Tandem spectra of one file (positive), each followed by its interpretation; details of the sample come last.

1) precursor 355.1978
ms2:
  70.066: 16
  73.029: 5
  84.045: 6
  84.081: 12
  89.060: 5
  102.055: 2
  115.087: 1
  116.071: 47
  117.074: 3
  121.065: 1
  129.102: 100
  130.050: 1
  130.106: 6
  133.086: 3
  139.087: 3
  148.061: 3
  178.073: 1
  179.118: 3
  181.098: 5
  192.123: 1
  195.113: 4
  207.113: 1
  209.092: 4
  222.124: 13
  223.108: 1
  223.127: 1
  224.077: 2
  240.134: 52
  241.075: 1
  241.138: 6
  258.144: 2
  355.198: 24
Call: Ion C16H27N4O5+, likely [M+H]+ of C16H26N4O5; structure open. Estimated probability 0.97. Elutes at 0.5 min.
Structure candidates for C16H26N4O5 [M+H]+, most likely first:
- NCCCCC(NC(=O)C1CCC(=O)N1)C(=O)N1CCCC1C(=O)O (in silico) (21%)
- none of these (79%)
Annotated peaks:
- 355.198 C16H27N4O5+ (precursor)
- 240.134 C11H18N3O3+
- 222.124 C11H16N3O2+
- 181.098 C9H13N2O2+
- 129.102 C6H13N2O+
- 116.071 C5H10NO2+
- 89.060 C4H9O2+
- 84.081 C5H10N+
- 84.045 C4H6NO+
- 73.029 C3H5O2+
- 70.066 C4H8N+

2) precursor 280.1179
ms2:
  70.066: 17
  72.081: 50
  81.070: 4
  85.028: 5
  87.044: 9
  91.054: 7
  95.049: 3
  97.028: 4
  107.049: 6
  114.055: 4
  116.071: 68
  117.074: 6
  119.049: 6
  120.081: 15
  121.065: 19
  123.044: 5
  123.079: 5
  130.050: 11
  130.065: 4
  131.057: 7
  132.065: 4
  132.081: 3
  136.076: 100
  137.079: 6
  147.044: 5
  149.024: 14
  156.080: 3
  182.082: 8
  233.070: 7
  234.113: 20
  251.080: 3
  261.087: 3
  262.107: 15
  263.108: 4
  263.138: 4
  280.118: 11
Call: Composition C14H18NO5+; not identified further. Class: Carboxylic acids and derivatives. Estimated probability 1.00. Elutes at 0.6 min.
Annotated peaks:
- 280.118 C14H18NO5+ (precursor)
- 262.107 C14H16NO4+ (loss of H2O)
- 234.113 C13H16NO3+ (loss of CH2O2)
- 182.082 C9H12NO3+ (loss of C5H6O2)
- 149.024 C8H5O3+
- 147.044 C9H7O2+
- 136.076 C8H10NO+
- 132.065 C5H10NO3+
- 130.065 C9H8N+
- 130.050 C5H8NO3+
- 123.044 C7H7O2+
- 121.065 C8H9O+
- 120.081 C8H10N+
- 119.049 C8H7O+
- 116.071 C5H10NO2+
- 114.055 C5H8NO2+
- 107.049 C7H7O+
- 97.028 C5H5O2+
- 91.054 C7H7+
- 87.044 C4H7O2+
- 85.028 C4H5O2+
- 81.070 C6H9+
- 72.081 C4H10N+
- 70.066 C4H8N+

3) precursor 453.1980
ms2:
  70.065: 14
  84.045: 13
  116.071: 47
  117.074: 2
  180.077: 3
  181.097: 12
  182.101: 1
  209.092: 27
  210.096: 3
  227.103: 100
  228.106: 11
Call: Composition C20H29N4O8+; not identified further. Estimated probability 0.93. Elutes at 0.6 min.
Annotated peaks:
- 227.103 C10H15N2O4+
- 209.092 C10H13N2O3+
- 181.097 C9H13N2O2+
- 116.071 C5H10NO2+
- 84.045 C4H6NO+
- 70.065 C4H8N+

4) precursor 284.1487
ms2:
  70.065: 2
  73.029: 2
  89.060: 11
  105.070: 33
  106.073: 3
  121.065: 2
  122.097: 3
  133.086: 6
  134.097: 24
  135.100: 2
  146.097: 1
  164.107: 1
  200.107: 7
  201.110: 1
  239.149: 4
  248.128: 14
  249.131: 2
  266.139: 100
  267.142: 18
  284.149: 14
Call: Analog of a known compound (OCC(O)C(O)C(O)C(CO)NCCc1ccccc1); mass difference -2.0157, -H2. That gives C14H21NO5 ([M+H]+). Suggests two fewer hydrogens (one more ring or double bond). The link is tentative. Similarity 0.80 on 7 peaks. Elutes at 0.8 min.
Annotated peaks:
- 284.149 C14H22NO5+ (precursor)
- 266.139 C14H20NO4+ (loss of H2O)
- 248.128 C14H18NO3+ (loss of 2 H2O)
- 164.107 C10H14NO+
- 146.097 C10H12N+
- 134.097 C9H12N+
- 122.097 C8H12N+
- 105.070 C8H9+

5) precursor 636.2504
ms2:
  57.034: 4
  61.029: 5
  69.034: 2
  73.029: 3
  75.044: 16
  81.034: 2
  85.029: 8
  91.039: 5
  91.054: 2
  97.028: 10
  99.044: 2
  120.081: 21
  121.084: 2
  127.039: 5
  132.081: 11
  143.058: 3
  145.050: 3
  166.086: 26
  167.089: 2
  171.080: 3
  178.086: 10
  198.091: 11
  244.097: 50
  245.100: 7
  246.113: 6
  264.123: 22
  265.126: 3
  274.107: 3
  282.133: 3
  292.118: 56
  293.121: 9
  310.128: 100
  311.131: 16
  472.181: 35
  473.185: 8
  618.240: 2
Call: Ion C27H42NO16+, likely [M+H]+ of C27H41NO16; structure open. Class: Organooxygen compounds. Estimated probability 0.98. Elutes at 0.5 min.
Annotated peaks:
- 472.181 C21H30NO11+
- 310.128 C15H20NO6+
- 292.118 C15H18NO5+
- 264.123 C14H18NO4+
- 246.113 C14H16NO3+
- 244.097 C14H14NO3+
- 198.091 C13H12NO+
- 178.086 C10H12NO2+
- 166.086 C9H12NO2+
- 132.081 C9H10N+
- 127.039 C6H7O3+
- 120.081 C8H10N+
- 97.028 C5H5O2+
- 91.039 C3H7O3+
- 85.029 C4H5O2+
- 75.044 C3H7O2+
- 61.029 C2H5O2+

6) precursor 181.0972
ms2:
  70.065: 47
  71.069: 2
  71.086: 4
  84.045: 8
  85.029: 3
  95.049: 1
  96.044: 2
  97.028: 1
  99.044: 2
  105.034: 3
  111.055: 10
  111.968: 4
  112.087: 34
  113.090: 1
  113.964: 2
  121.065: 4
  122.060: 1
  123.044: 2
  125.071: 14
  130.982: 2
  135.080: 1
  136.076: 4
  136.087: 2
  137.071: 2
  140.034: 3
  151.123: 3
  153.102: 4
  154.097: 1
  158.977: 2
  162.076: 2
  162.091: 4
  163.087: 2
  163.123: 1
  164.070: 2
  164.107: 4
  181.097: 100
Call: Composition C9H13N2O2+; not identified further. Possibly formed in the source. Estimated probability 0.97. Elutes at 0.5 min.
Annotated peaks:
- 181.097 C9H13N2O2+ (precursor)
- 153.102 C8H13N2O+ (loss of CO)
- 136.076 C8H10NO+ (loss of CH3NO)
- 125.071 C6H9N2O+ (loss of C3H4O)
- 123.044 C7H7O2+ (loss of C2H6N2)
- 121.065 C8H9O+ (loss of CH4N2O)
- 111.055 C5H7N2O+ (loss of C4H6O)
- 105.034 C7H5O+ (loss of C2H8N2O)
- 85.029 C4H5O2+ (loss of C5H8N2)
- 84.045 C4H6NO+ (loss of C5H7NO)
- 71.086 C5H11+
- 70.065 C4H8N+

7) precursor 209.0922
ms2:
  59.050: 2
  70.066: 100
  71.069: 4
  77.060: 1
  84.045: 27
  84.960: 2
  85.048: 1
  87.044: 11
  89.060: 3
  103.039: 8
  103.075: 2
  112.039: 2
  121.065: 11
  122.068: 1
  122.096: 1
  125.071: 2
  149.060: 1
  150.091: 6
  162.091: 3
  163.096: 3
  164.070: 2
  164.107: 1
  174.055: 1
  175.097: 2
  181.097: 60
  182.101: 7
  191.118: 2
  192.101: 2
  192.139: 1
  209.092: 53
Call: Composition C10H13N2O3+; not identified further. Estimated probability 0.98. Elutes at 0.6 min.
Structure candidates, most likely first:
- 1,7-diazatricyclo[7.3.0.03,7]dodecane-2,6,8-trione, O=C1C2CCC(=O)N2C(=O)C2CCCN12 as [M+H]+ (24%)
- Cyclo(Pro-Glu), O=C(O)CCC1NC(=O)C2CCCN2C1=O as [M+H-H2O]+ (6%)
- PyroGlu-Pro, O=C1CCC(C(=O)N2CCCC2C(=O)O)N1 as [M+H-H2O]+ (3%)
- none of these (67%)
Annotated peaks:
- 209.092 C10H13N2O3+ (precursor)
- 181.097 C9H13N2O2+ (loss of CO)
- 150.091 C9H12NO+ (loss of CHNO2)
- 121.065 C8H9O+ (loss of C2H4N2O2)
- 103.039 C4H7O3+
- 87.044 C4H7O2+
- 84.045 C4H6NO+
- 70.066 C4H8N+

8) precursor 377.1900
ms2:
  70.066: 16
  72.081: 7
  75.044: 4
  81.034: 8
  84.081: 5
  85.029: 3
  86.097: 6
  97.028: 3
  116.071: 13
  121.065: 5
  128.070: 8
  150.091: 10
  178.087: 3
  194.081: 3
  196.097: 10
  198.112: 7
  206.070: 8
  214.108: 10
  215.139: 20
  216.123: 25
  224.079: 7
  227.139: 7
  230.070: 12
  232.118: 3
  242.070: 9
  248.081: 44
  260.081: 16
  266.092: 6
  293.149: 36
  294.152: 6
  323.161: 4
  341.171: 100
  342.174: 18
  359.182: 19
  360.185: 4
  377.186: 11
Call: Ion C16H29N2O8+, likely [M+H]+ of C16H28N2O8; structure open. Estimated probability 0.91. Elutes at 0.4 min.
Annotated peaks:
- 359.182 C16H27N2O7+ (loss of H2O)
- 341.171 C16H25N2O6+ (loss of 2 H2O)
- 293.149 C15H21N2O4+ (loss of CH8O4)
- 227.139 C11H19N2O3+
- 216.123 C10H18NO4+
- 215.139 C10H19N2O3+
- 214.108 C10H16NO4+
- 198.112 C10H16NO3+
- 196.097 C10H14NO3+
- 150.091 C9H12NO+
- 128.070 C6H10NO2+
- 121.065 C8H9O+
- 116.071 C5H10NO2+
- 86.097 C5H12N+
- 84.081 C5H10N+
- 81.034 C5H5O+
- 75.044 C3H7O2+
- 72.081 C4H10N+
- 70.066 C4H8N+

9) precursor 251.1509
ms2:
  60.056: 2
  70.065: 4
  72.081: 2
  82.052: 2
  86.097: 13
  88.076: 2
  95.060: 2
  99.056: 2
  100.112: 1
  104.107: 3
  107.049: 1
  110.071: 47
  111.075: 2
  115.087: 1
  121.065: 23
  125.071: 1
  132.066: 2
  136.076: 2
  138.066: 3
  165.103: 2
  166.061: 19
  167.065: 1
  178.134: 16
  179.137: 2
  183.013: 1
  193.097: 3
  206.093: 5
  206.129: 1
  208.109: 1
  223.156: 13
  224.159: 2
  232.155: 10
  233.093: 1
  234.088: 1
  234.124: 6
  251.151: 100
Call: Ion formula probably C12H19N4O2+. Class: Carboxylic acids and derivatives. Estimated probability 0.83. Elutes at 0.5 min.
Annotated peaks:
- 251.151 C12H19N4O2+ (precursor)
- 234.124 C12H16N3O2+ (loss of NH3)
- 223.156 C11H19N4O+ (loss of CO)
- 206.093 C10H12N3O2+ (loss of C2H7N)
- 193.097 C10H13N2O2+ (loss of C2H6N2)
- 178.134 C10H16N3+ (loss of C2H3NO2)
- 166.061 C7H8N3O2+ (loss of C5H11N)
- 165.103 C9H13N2O+ (loss of C3H6N2O)
- 138.066 C6H8N3O+
- 136.076 C8H10NO+
- 121.065 C8H9O+
- 110.071 C5H8N3+
- 104.107 C5H14NO+
- 86.097 C5H12N+
- 72.081 C4H10N+
- 70.065 C4H8N+

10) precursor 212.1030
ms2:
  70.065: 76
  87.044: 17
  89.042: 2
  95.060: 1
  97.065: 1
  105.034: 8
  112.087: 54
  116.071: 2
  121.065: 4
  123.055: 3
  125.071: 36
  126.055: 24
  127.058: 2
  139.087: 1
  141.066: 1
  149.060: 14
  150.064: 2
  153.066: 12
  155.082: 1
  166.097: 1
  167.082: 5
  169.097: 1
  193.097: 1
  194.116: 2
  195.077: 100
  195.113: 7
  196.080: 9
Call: Composition C9H14N3O3+; not identified further. Class: Carboxylic acids and derivatives. Estimated probability 1.00. Elutes at 0.4 min.
Annotated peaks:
- 195.077 C9H11N2O3+ (loss of NH3)
- 167.082 C8H11N2O2+ (loss of CH3NO)
- 153.066 C7H9N2O2+ (loss of C2H5NO)
- 126.055 C6H8NO2+ (loss of C3H6N2O)
- 125.071 C6H9N2O+ (loss of C3H5NO2)
- 121.065 C8H9O+ (loss of CH5N3O2)
- 112.087 C5H10N3+
- 105.034 C7H5O+
- 87.044 C4H7O2+
- 70.065 C4H8N+

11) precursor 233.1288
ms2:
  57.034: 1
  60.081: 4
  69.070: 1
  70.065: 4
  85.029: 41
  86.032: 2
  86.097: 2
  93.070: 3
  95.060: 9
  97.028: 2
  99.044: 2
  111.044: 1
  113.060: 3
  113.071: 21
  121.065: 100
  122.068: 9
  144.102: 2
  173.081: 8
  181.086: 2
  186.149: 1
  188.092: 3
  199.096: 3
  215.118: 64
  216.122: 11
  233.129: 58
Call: Ion C13H17N2O2+, likely [M+H]+ of C13H16N2O2; structure open. Class: Phenols. Estimated probability 0.82. Elutes at 0.8 min.
Annotated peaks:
- 233.129 C13H17N2O2+ (precursor)
- 215.118 C13H15N2O+ (loss of H2O)
- 121.065 C8H9O+
- 113.071 C5H9N2O+
- 95.060 C5H7N2+
- 85.029 C4H5O2+
- 60.081 C3H10N+

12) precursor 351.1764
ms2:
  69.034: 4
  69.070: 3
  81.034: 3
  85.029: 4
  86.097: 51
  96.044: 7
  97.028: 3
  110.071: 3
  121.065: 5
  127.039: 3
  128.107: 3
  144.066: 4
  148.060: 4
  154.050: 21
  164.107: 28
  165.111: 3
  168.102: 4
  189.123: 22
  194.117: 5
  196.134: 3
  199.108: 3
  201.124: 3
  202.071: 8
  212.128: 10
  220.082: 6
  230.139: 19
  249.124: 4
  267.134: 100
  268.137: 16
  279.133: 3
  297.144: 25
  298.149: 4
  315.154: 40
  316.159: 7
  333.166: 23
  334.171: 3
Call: Ion C14H27N2O8+, likely [M+H]+ of C14H26N2O8; structure open. Class: Carboxylic acids and derivatives. Estimated probability 0.98. Elutes at 0.4 min.
Structure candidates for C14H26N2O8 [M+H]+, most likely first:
- CC(C)CC(NCC(=O)C(O)C(O)C(O)CO)C(=O)NCC(=O)O (in silico) (10%)
- CC(C)CC(NC(C=O)C(O)C(O)C(O)CO)C(=O)NCC(=O)O (in silico) (3%)
- none of these (87%)
Annotated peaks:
- 333.166 C14H25N2O7+ (loss of H2O)
- 315.154 C14H23N2O6+ (loss of 2 H2O)
- 297.144 C14H21N2O5+ (loss of 3 H2O)
- 267.134 C13H19N2O4+ (loss of CH8O4)
- 230.139 C11H20NO4+
- 220.082 C8H14NO6+
- 212.128 C11H18NO3+
- 202.071 C8H12NO5+
- 194.117 C11H16NO2+
- 189.123 C8H17N2O3+
- 168.102 C9H14NO2+
- 164.107 C10H14NO+
- 154.050 C7H8NO3+
- 144.066 C6H10NO3+
- 121.065 C8H9O+
- 96.044 C5H6NO+
- 86.097 C5H12N+

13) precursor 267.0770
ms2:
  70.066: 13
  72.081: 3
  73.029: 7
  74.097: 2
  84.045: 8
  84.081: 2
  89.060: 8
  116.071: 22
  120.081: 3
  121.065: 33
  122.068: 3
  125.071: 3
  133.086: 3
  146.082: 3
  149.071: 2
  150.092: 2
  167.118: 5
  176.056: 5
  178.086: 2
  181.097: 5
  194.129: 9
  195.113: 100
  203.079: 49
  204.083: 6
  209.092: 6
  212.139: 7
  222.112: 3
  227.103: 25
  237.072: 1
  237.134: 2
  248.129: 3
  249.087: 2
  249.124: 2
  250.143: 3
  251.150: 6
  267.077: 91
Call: Ion C10H16N2NaO3S+, likely [M+Na]+ of C10H16N2O3S; structure open. Estimated probability 0.96. Elutes at 0.6 min.
Structure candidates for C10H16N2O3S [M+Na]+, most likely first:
- Cyclo(L-Pro-OMet), C[S+]([O-])CCC1NC(=O)C2CCCN2C1=O (35%)
- none of these (65%)
Annotated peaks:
- 267.077 C10H16N2NaO3S+ (precursor)
- 209.092 C10H13N2O3+ (loss of H3NaS)
- 203.079 C9H12N2NaO2+ (loss of CH4OS)
- 195.113 C10H15N2O2+ (loss of HNaOS)
- 181.097 C9H13N2O2+ (loss of CH3NaOS)
- 167.118 C9H15N2O+ (loss of CHNaO2S)
- 121.065 C8H9O+
- 116.071 C5H10NO2+
- 89.060 C4H9O2+
- 84.045 C4H6NO+
- 73.029 C3H5O2+
- 70.066 C4H8N+

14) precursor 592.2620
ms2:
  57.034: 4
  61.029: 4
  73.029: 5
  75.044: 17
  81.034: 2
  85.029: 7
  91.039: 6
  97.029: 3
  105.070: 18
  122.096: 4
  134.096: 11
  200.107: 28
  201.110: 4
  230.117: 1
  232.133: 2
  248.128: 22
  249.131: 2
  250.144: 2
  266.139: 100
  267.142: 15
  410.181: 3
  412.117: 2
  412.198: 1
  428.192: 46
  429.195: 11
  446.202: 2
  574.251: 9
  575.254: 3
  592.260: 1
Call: Ion C26H42NO14+, likely [M+H]+ of C26H41NO14; structure open. Estimated probability 0.99. Elutes at 0.6 min.
Annotated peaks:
- 592.260 C26H42NO14+ (precursor)
- 574.251 C26H40NO13+ (loss of H2O)
- 428.192 C20H30NO9+
- 266.139 C14H20NO4+
- 248.128 C14H18NO3+
- 200.107 C13H14NO+
- 134.096 C9H12N+
- 105.070 C8H9+
- 91.039 C3H7O3+
- 85.029 C4H5O2+
- 75.044 C3H7O2+
- 73.029 C3H5O2+

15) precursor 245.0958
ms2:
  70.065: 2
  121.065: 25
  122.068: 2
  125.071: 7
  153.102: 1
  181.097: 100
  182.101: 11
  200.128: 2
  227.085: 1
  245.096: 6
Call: Composition C10H17N2O3S+; not identified further. Estimated probability 1.00. Elutes at 0.5 min.
Annotated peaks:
- 245.096 C10H17N2O3S+ (precursor)
- 181.097 C9H13N2O2+ (loss of CH4OS)
- 125.071 C6H9N2O+
- 121.065 C8H9O+

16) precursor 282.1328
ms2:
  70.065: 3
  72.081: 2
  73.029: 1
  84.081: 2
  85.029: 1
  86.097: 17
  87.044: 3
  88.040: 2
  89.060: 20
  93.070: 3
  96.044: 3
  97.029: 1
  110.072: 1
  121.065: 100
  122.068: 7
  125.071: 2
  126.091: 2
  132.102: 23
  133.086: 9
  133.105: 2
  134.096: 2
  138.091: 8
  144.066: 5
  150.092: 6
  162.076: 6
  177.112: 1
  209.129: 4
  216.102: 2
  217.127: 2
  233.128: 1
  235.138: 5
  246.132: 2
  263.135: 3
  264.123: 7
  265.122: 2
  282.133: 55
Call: Composition C14H20NO5+; not identified further. Estimated probability 1.00. Elutes at 0.4 min.
Structure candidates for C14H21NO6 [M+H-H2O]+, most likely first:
- OCC1OC(O)(CNCCc2ccc(O)cc2)C(O)C1O (in silico) (5%)
- O=CC(NCCc1ccccc1O)C(O)C(O)C(O)CO (4%)
- O=C(CNCCc1ccc(O)cc1)C(O)C(O)C(O)CO (in silico) (3%)
- none of these (88%)
Annotated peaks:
- 282.133 C14H20NO5+ (precursor)
- 264.123 C14H18NO4+ (loss of H2O)
- 162.076 C6H12NO4+
- 150.092 C9H12NO+
- 144.066 C6H10NO3+
- 138.091 C8H12NO+
- 133.086 C6H13O3+
- 132.102 C6H14NO2+
- 121.065 C8H9O+
- 89.060 C4H9O2+
- 86.097 C5H12N+

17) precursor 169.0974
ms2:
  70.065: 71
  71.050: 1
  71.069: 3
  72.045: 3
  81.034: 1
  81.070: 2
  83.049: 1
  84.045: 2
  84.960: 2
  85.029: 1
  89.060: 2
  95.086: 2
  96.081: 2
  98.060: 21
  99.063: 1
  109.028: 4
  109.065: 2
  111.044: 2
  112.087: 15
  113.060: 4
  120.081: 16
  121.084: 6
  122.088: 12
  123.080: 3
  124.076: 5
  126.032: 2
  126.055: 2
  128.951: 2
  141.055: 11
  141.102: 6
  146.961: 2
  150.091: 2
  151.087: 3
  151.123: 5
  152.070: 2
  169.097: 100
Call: Ion C8H13N2O2+, likely [M+H]+ of C8H12N2O2; structure open. Class: Carboxylic acids and derivatives. Estimated probability 0.93. Elutes at 0.5 min.
Structure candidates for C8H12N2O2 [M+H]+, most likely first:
- Cyclo(-Ala-Pro), CC1N=C(O)C2CCCN2C1=O (48%)
- none of these (52%)
Annotated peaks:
- 169.097 C8H13N2O2+ (precursor)
- 151.087 C8H11N2O+ (loss of H2O)
- 141.102 C7H13N2O+ (loss of CO)
- 124.076 C7H10NO+ (loss of CH3NO)
- 113.060 C6H9O2+ (loss of C2H4N2)
- 109.028 C6H5O2+ (loss of C2H8N2)
- 98.060 C5H8NO+ (loss of C3H5NO)
- 72.045 C3H6NO+ (loss of C5H7NO)
- 70.065 C4H8N+ (loss of C4H5NO2)

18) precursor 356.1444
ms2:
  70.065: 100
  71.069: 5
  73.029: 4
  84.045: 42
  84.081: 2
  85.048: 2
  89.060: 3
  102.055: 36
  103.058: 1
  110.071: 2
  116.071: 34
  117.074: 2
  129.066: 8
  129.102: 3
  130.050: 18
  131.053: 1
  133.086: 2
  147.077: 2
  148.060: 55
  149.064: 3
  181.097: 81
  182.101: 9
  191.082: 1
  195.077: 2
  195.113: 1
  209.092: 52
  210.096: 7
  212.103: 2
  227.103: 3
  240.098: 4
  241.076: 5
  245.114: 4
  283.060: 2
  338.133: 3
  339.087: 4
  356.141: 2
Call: Ion C15H22N3O7+, likely [M+H]+ of C15H21N3O7; structure open. Estimated probability 0.91. Elutes at 0.5 min.
Structure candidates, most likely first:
- O=C(O)CCC(NC(=O)C1CCCN1C(=O)C1CCC(=O)N1)C(=O)O as [M+H]+ (in silico) (18%)
- Glu-Pro-Glu, NC(CCC(=O)O)C(=O)N1CCCC1C(=O)NC(CCC(=O)O)C(=O)O as [M+H-H2O]+ (4%)
- none of these (78%)
Annotated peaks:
- 356.141 C15H22N3O7+ (precursor)
- 240.098 C10H14N3O4+
- 209.092 C10H13N2O3+
- 181.097 C9H13N2O2+
- 148.060 C5H10NO4+
- 130.050 C5H8NO3+
- 129.066 C5H9N2O2+
- 116.071 C5H10NO2+
- 102.055 C4H8NO2+
- 84.045 C4H6NO+
- 70.065 C4H8N+

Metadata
Sample origin: Homo sapiens
Acquired on: Q Exactive
Sample metadata: extract: ethanol-water (9:1); method: C18 reverse phase, positive ESI, Q Exactive; material: feces; time: day 9
Tags: SEED, untargeted metabolomics, fecal
